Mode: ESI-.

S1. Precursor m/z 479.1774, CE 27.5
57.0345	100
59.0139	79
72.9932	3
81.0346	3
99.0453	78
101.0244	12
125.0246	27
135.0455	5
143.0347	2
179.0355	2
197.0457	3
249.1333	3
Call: Likely formula C20H32O13 ([M-H]-, ion C20H31O13-). (p = 0.97).
Annotated peaks: 135.0455: C8H7O2- | 125.0246: C6H5O3- | 101.0244: C4H5O3- | 99.0453: C5H7O2- | 59.0139: C2H3O2- | 57.0345: C3H5O-

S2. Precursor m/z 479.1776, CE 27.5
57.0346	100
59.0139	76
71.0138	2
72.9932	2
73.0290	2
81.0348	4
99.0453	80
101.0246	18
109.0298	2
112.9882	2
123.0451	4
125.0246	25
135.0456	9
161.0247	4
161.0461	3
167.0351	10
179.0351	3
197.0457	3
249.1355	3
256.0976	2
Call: Likely formula C20H32O13 ([M-H]-, ion C20H31O13-). (p = 0.96).
Annotated peaks: 167.0351: C8H7O4- | 135.0456: C8H7O2- | 125.0246: C6H5O3- | 123.0451: C7H7O2- | 101.0246: C4H5O3- | 99.0453: C5H7O2- | 59.0139: C2H3O2- | 57.0346: C3H5O-

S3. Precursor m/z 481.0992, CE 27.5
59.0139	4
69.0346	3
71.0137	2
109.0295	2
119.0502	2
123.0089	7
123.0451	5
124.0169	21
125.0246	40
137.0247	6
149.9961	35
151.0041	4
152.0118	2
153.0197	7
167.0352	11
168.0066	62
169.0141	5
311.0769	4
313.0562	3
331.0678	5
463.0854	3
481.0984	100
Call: Likely formula C21H22O13 ([M-H]-, ion C21H21O13-). Class: Tannins. (p = 1.00).
Annotated peaks: 481.0984: precursor | 331.0678: C13H15O10- (C8H6O3 lost) | 313.0562: C13H13O9- (C8H8O4 lost) | 311.0769: C14H15O8- (C7H6O5 lost) | 169.0141: C7H5O5- | 168.0066: C7H4O5-• | 167.0352: C8H7O4- | 153.0197: C7H5O4- | 137.0247: C7H5O3- | 125.0246: C6H5O3- | 124.0169: C6H4O3-• | 123.0451: C7H7O2- | 69.0346: C4H5O- | 59.0139: C2H3O2-

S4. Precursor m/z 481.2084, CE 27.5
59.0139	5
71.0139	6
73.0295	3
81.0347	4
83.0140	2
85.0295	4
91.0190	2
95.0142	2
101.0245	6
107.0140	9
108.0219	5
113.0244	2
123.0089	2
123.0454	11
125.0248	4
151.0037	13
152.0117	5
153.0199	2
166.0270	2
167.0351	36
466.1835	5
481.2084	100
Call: Likely formula C24H34O10 ([M-H]-, ion C24H33O10-). (p = 0.98).
Structure candidates for C24H34O10 [M-H]-, most likely first: COc1cc(C(=O)OCC2OC(OC3CC4CCC3(C)OC4(C)C)C(O)C(O)C2O)ccc1O (in silico): 13% | none of these: 87%
Annotated peaks: 481.2084: precursor | 466.1835: C23H30O10-• | 167.0351: C8H7O4- | 153.0199: C7H5O4- | 152.0117: C7H4O4-• | 125.0248: C6H5O3- | 123.0454: C7H7O2- | 113.0244: C5H5O3- | 108.0219: C6H4O2-• | 101.0245: C4H5O3- | 95.0142: C5H3O2- | 85.0295: C4H5O2- | 83.0140: C4H3O2- | 81.0347: C5H5O- | 73.0295: C3H5O2- | 71.0139: C3H3O2- | 59.0139: C2H3O2-

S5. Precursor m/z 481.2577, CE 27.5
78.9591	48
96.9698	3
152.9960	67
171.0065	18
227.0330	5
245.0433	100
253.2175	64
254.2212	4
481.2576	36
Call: Level 3: LPG 16:1 | C22H43O9P | [M-H]-.
Annotated peaks: 481.2576: precursor | 253.2175: C16H29O2- | 245.0433: C6H14O8P- | 227.0330: C6H12O7P- | 171.0065: C3H8O6P- | 152.9960: C3H6O5P- | 78.9591: O3P-

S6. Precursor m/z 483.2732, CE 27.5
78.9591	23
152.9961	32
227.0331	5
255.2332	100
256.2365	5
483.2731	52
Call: Level 3: LPG 16:0 | C22H45O9P | [M-H]-.
Annotated peaks: 483.2731: precursor | 255.2332: C16H31O2- | 227.0331: C6H12O7P- | 152.9961: C3H6O5P- | 78.9591: O3P-

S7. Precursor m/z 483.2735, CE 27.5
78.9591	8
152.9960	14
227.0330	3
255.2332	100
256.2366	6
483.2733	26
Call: Level 3: LPG 16:0 | C22H45O9P | [M-H]-.
Annotated peaks: 483.2733: precursor | 255.2332: C16H31O2- | 152.9960: C3H6O5P- | 78.9591: O3P-

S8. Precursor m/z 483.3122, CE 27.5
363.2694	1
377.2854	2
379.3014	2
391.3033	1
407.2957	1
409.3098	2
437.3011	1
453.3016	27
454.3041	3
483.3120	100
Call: Likely formula C30H44O5 ([M-H]-, ion C30H43O5-). (p = 0.97).
Annotated peaks: 483.3120: precursor | 453.3016: C29H41O4- (CH2O lost) | 407.2957: C28H39O2- (C2H4O3 lost) | 379.3014: C27H39O- (C3H4O4 lost) | 377.2854: C27H37O- (C3H6O4 lost)

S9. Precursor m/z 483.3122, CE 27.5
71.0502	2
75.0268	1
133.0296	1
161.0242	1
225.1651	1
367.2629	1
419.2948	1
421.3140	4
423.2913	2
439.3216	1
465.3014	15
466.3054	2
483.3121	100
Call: The ion is C30H43O5-. Class: Prenol lipids. (p = 1.00).
Annotated peaks: 483.3121: precursor | 465.3014: C30H41O4- (H2O lost) | 439.3216: C29H43O3- (CO2 lost) | 423.2913: C28H39O3- (C2H4O2 lost) | 419.2948: C29H39O2- (CH2O2 + H2O lost) | 225.1651: C17H21- | 161.0242: C9H5O3- | 133.0296: C8H5O2- | 71.0502: C4H7O-

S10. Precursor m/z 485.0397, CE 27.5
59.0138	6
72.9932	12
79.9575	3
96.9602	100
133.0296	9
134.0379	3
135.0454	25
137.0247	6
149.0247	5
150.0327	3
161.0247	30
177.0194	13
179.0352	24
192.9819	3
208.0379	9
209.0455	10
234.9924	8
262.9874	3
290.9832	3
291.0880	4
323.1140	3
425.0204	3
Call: Tentative composition C19H17O13S-. (p = 0.80).
Annotated peaks: 234.9924: C7H7O7S- | 209.0455: C10H9O5- | 179.0352: C9H7O4- | 177.0194: C9H5O4- | 161.0247: C9H5O3- | 149.0247: C8H5O3- | 137.0247: C7H5O3- | 135.0454: C8H7O2- | 133.0296: C8H5O2- | 96.9602: HO4S- | 72.9932: C2HO3- | 59.0138: C2H3O2-

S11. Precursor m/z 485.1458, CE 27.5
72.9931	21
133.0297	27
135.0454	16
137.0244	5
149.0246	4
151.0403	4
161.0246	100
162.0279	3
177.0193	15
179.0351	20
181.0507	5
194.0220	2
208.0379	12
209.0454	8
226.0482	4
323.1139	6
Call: Likely formula C25H26O10 ([M-H]-, ion C25H25O10-). (p = 0.95).
Annotated peaks: 323.1139: C16H19O7- (C9H6O3 lost) | 209.0454: C10H9O5- | 208.0379: C10H8O5-• | 181.0507: C9H9O4- | 179.0351: C9H7O4- | 177.0193: C9H5O4- | 161.0246: C9H5O3- | 151.0403: C8H7O3- | 149.0246: C8H5O3- | 137.0244: C7H5O3- | 135.0454: C8H7O2- | 133.0297: C8H5O2- | 72.9931: C2HO3-

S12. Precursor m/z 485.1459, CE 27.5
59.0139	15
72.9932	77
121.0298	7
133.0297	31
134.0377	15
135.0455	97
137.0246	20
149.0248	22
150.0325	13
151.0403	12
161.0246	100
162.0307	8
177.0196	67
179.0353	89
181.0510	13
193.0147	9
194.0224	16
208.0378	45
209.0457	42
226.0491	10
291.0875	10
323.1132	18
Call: Likely formula C25H26O10 ([M-H]-, ion C25H25O10-). (p = 0.96).
Annotated peaks: 323.1132: C16H19O7- (C9H6O3 lost) | 291.0875: C15H15O6- (C10H10O4 lost) | 226.0491: C10H10O6-• | 209.0457: C10H9O5- | 208.0378: C10H8O5-• | 194.0224: C9H6O5-• | 193.0147: C9H5O5- | 181.0510: C9H9O4- | 179.0353: C9H7O4- | 177.0196: C9H5O4- | 161.0246: C9H5O3- | 151.0403: C8H7O3- | 150.0325: C8H6O3-• | 149.0248: C8H5O3- | 137.0246: C7H5O3- | 135.0455: C8H7O2- | 134.0377: C8H6O2-• | 133.0297: C8H5O2- | 121.0298: C7H5O2- | 72.9932: C2HO3- | 59.0139: C2H3O2-

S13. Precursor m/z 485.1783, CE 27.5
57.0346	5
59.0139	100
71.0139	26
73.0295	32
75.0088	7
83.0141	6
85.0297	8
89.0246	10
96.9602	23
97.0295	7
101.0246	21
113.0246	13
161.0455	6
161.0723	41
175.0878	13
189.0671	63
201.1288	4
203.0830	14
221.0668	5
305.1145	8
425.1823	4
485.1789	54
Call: Likely formula C21H30N2O11 ([M-H]-, ion C21H29N2O11-). (p = 0.92).
Annotated peaks: 485.1789: precursor | 305.1145: C15H17N2O5- (C6H12O6 lost) | 221.0668: C8H13O7- | 203.0830: C11H11N2O2- | 189.0671: C10H9N2O2- | 175.0878: C10H11N2O- | 161.0723: C9H9N2O- | 161.0455: C6H9O5- | 113.0246: C5H5O3- | 101.0246: C4H5O3- | 97.0295: C5H5O2- | 89.0246: C3H5O3- | 85.0297: C4H5O2- | 83.0141: C4H3O2- | 75.0088: C2H3O3- | 73.0295: C3H5O2- | 71.0139: C3H3O2- | 59.0139: C2H3O2- | 57.0346: C3H5O-

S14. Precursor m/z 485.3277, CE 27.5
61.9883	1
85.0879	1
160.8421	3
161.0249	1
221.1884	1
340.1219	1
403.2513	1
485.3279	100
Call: Unassigned.

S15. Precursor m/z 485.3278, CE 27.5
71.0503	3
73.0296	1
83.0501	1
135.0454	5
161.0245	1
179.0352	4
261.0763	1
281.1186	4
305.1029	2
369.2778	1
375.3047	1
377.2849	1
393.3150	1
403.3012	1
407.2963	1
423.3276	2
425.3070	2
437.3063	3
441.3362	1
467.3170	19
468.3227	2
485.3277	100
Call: The ion is C30H45O5-. Class: Prenol lipids. (p = 1.00).
Annotated peaks: 485.3277: precursor | 467.3170: C30H43O4- (H2O lost) | 437.3063: C29H41O3- (CH4O2 lost) | 425.3070: C28H41O3- (C2H4O2 lost) | 423.3276: C29H43O2- (CH2O3 lost) | 377.2849: C27H37O- (C3H8O4 lost) | 179.0352: C9H7O4- | 161.0245: C9H5O3- | 135.0454: C8H7O2- | 71.0503: C4H7O-

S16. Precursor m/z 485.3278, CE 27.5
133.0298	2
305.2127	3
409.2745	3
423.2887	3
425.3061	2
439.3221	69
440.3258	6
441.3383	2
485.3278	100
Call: The ion is C30H45O5-. Class: Prenol lipids. (p = 1.00).
Annotated peaks: 485.3278: precursor | 439.3221: C29H43O3- (CH2O2 lost) | 409.2745: C27H37O3- (C3H8O2 lost) | 305.2127: C19H29O3- (C11H16O2 lost)

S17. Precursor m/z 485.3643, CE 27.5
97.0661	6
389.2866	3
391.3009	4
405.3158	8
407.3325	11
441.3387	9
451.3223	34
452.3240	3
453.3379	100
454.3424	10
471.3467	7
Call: The ion is C31H49O4-. Class: Prenol lipids. (p = 1.00).
Annotated peaks: 453.3379: C30H45O3- (CH4O lost) | 451.3223: C30H43O3- (CH6O lost) | 441.3387: C29H45O3- (C2H4O lost) | 407.3325: C29H43O- (C2H6O3 lost) | 405.3158: C29H41O- (C2H8O3 lost) | 97.0661: C6H9O-

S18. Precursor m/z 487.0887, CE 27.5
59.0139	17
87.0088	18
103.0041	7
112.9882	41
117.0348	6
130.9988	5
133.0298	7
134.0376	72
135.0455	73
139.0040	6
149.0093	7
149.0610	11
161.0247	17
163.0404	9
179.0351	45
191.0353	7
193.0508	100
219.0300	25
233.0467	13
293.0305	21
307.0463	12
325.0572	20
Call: The ion is C23H19O12-. Class: Carboxylic acids and derivatives. (p = 1.00).
Annotated peaks: 325.0572: C14H13O9- (C9H6O3 lost) | 307.0463: C14H11O8- (C9H8O4 lost) | 293.0305: C13H9O8- (C10H10O4 lost) | 233.0467: C12H9O5- | 219.0300: C11H7O5- | 193.0508: C10H9O4- | 191.0353: C10H7O4- | 179.0351: C9H7O4- | 163.0404: C9H7O3- | 161.0247: C9H5O3- | 149.0610: C9H9O2- | 149.0093: C4H5O6- | 135.0455: C8H7O2- | 134.0376: C8H6O2-• | 133.0298: C8H5O2- | 130.9988: C4H3O5- | 117.0348: C8H5O- | 112.9882: C4HO4- | 103.0041: C3H3O4- | 87.0088: C3H3O3- | 59.0139: C2H3O2-

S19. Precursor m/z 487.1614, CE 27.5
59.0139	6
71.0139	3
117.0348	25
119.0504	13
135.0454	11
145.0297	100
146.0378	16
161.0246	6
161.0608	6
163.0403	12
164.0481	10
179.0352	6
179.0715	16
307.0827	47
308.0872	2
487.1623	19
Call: Likely formula C25H28O10 ([M-H]-, ion C25H27O10-). (p = 0.99).
Annotated peaks: 487.1623: precursor | 307.0827: C15H15O7- (C10H12O3 lost) | 179.0715: C10H11O3- | 179.0352: C9H7O4- | 164.0481: C9H8O3-• | 163.0403: C9H7O3- | 161.0608: C10H9O2- | 161.0246: C9H5O3- | 146.0378: C9H6O2-• | 145.0297: C9H5O2- | 135.0454: C8H7O2- | 119.0504: C8H7O- | 117.0348: C8H5O- | 59.0139: C2H3O2-

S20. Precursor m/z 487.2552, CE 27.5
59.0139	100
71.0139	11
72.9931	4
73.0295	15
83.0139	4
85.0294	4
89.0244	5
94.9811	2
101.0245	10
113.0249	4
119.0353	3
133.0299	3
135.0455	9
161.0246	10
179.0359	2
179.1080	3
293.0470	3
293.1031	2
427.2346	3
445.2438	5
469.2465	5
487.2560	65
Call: Tentative composition C24H39O10-. (p = 0.79).
Annotated peaks: 487.2560: precursor | 469.2465: C24H37O9- (H2O lost) | 445.2438: C22H37O9- (C2H2O lost) | 161.0246: C9H5O3- | 135.0455: C8H7O2- | 101.0245: C4H5O3- | 89.0244: C3H5O3- | 73.0295: C3H5O2- | 72.9931: C2HO3- | 71.0139: C3H3O2- | 59.0139: C2H3O2-

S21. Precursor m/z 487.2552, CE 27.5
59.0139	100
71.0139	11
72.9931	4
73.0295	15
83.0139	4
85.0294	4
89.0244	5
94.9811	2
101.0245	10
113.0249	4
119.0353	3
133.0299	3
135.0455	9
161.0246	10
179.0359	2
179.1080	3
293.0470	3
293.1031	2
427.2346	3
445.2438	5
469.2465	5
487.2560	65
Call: Tentative composition C24H39O10-. (p = 0.79).
Annotated peaks: 487.2560: precursor | 469.2465: C24H37O9- (H2O lost) | 445.2438: C22H37O9- (C2H2O lost) | 161.0246: C9H5O3- | 135.0455: C8H7O2- | 101.0245: C4H5O3- | 89.0244: C3H5O3- | 73.0295: C3H5O2- | 72.9931: C2HO3- | 71.0139: C3H3O2- | 59.0139: C2H3O2-

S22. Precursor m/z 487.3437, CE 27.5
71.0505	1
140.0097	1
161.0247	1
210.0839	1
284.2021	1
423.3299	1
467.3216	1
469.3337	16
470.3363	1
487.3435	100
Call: The ion is C30H47O5-. Class: Prenol lipids. (p = 1.00).
Annotated peaks: 487.3435: precursor | 469.3337: C30H45O4- (H2O lost) | 161.0247: C9H5O3- | 71.0505: C4H7O-

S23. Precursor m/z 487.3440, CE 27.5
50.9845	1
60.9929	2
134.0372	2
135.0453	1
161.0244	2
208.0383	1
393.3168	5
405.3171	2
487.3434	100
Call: The ion is C30H47O5-. Class: Prenol lipids. (p = 0.96).
Annotated peaks: 487.3434: precursor | 405.3171: C29H41O- (CH6O4 lost) | 393.3168: C28H41O- (C2H6O4 lost) | 208.0383: C10H8O5-• | 161.0244: C9H5O3- | 135.0453: C8H7O2- | 134.0372: C8H6O2-• | 60.9929: CHO3-

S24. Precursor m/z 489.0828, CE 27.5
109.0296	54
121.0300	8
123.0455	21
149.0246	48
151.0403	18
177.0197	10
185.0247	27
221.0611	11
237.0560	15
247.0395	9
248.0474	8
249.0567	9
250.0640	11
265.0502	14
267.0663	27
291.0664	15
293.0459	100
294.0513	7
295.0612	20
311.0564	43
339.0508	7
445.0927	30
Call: Likely formula C26H18O10 ([M-H]-, ion C26H17O10-). (p = 0.99).
Annotated peaks: 445.0927: C25H17O8- (CO2 lost) | 339.0508: C18H11O7- (C8H6O3 lost) | 311.0564: C17H11O6- (C9H6O4 lost) | 295.0612: C17H11O5- (C9H6O5 lost) | 293.0459: C17H9O5- (C9H8O5 lost) | 291.0664: C18H11O4- (C8H6O6 lost) | 267.0663: C16H11O4- | 265.0502: C16H9O4- | 250.0640: C16H10O3-• | 249.0567: C16H9O3- | 237.0560: C15H9O3- | 221.0611: C15H9O2- | 177.0197: C9H5O4- | 151.0403: C8H7O3- | 149.0246: C8H5O3- | 123.0455: C7H7O2- | 121.0300: C7H5O2- | 109.0296: C6H5O2-

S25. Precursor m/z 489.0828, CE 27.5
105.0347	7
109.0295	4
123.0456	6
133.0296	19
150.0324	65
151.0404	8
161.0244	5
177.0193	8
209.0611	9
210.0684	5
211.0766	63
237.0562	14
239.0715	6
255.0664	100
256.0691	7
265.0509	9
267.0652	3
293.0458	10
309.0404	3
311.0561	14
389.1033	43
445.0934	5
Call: Likely formula C26H18O10 ([M-H]-, ion C26H17O10-). (p = 0.98).
Annotated peaks: 445.0934: C25H17O8- (CO2 lost) | 389.1033: C23H17O6- (C3O4 lost) | 311.0561: C17H11O6- (C9H6O4 lost) | 293.0458: C17H9O5- (C9H8O5 lost) | 265.0509: C16H9O4- | 255.0664: C15H11O4- | 239.0715: C15H11O3- | 237.0562: C15H9O3- | 211.0766: C14H11O2- | 209.0611: C14H9O2- | 177.0193: C9H5O4- | 161.0244: C9H5O3- | 151.0404: C8H7O3- | 150.0324: C8H6O3-• | 133.0296: C8H5O2- | 123.0456: C7H7O2- | 105.0347: C7H5O-
